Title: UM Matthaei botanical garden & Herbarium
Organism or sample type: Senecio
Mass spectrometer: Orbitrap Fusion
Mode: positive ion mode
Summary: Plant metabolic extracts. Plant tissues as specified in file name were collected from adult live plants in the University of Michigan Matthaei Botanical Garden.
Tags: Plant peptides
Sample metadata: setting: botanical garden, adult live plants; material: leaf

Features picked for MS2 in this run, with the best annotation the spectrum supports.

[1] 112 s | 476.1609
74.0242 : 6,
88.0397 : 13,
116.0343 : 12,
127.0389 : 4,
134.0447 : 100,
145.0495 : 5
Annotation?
Composition C16H30NO15+; not identified further. This ion alone may not settle the call.
Assigned peaks: 74.0242 C2H4NO2+; 88.0397 C3H6NO2+; 116.0343 C4H6NO3+; 127.0389 C6H7O3+; 134.0447 C4H8NO4+; 145.0495 C6H9O4+

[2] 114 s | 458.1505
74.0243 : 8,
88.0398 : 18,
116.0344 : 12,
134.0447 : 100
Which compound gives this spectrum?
Composition C16H28NO14+; not identified further. Likely class: Carboxylic acids and derivatives.
Assigned peaks: 74.0243 C2H4NO2+; 88.0398 C3H6NO2+; 116.0344 C4H6NO3+; 134.0447 C4H8NO4+

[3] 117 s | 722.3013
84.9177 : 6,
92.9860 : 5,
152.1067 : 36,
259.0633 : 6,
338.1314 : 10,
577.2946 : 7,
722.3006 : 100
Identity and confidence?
Unknown.

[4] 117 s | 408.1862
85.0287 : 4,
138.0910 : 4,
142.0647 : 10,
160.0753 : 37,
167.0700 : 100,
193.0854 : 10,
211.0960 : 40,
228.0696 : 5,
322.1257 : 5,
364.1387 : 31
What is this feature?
Composition C17H30NO10+; not identified further.
Assigned peaks: 85.0287 C4H5O2+; 160.0753 C10H10NO+; 167.0700 C9H11O3+; 193.0854 C11H13O3+; 211.0960 C11H15O4+; 364.1387 C15H24O10+•

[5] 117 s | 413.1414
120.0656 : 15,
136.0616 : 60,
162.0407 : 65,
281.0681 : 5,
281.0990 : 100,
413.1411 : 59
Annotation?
[M+H]+ of C15H20N6O8: N6-Threonylcarbamoyladenosine, CC(O)C(NC(=O)Nc1ncnc2c1ncn2C1OC(CO)C(O)C1O)C(=O)O, or an isomer much like it. Likely class: Purine nucleosides.
Assigned peaks: 120.0656 C4H10NO3+; 136.0616 C5H6N5+; 281.0681 C14H9N4O3+; 281.0990 C10H13N6O4+; 413.1411 precursor
Ranked candidates for C15H20N6O8 [M+H]+: N6-Threonylcarbamoyladenosine, CC(O)C(NC(=O)Nc1ncnc2c1ncn2C1OC(CO)C(O)C1O)C(=O)O (45%); none of these (55%)

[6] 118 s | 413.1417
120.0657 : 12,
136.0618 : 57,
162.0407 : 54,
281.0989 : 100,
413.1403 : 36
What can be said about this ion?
[M+H]+ of C15H20N6O8: N6-Threonylcarbamoyladenosine, CC(O)C(NC(=O)Nc1ncnc2c1ncn2C1OC(CO)C(O)C1O)C(=O)O, or an isomer much like it. Likely class: Purine nucleosides.
Assigned peaks: 120.0657 C4H10NO3+; 136.0618 C5H6N5+; 413.1403 precursor
Ranked candidates for C15H20N6O8 [M+H]+: N6-Threonylcarbamoyladenosine, CC(O)C(NC(=O)Nc1ncnc2c1ncn2C1OC(CO)C(O)C1O)C(=O)O (45%); none of these (55%)

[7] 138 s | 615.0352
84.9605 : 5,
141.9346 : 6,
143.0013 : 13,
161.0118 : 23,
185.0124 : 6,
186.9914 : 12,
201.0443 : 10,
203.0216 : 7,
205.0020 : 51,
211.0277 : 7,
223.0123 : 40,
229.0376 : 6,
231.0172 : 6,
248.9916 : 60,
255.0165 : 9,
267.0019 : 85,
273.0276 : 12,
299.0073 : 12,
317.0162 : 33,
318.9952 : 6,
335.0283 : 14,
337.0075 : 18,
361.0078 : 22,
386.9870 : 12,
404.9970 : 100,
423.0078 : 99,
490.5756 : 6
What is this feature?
Unassigned.

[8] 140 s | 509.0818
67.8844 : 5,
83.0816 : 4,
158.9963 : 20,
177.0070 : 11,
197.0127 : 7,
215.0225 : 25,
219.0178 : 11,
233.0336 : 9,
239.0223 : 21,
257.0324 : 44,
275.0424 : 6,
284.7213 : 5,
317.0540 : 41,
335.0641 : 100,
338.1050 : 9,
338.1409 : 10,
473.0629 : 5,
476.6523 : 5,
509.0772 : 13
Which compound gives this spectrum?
Unknown.
